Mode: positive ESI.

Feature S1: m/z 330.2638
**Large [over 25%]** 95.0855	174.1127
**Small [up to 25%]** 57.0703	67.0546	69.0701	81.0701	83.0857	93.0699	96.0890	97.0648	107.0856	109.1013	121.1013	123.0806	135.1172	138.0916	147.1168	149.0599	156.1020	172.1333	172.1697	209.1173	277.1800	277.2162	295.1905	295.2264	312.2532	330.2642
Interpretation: Main product ions: 312.2532 C18H34NO3+, 174.1127 C8H16NO3+, 95.0855 C7H11+. The ion is C18H36NO4+. (p = 1.00). Eluted at 3.8 min.
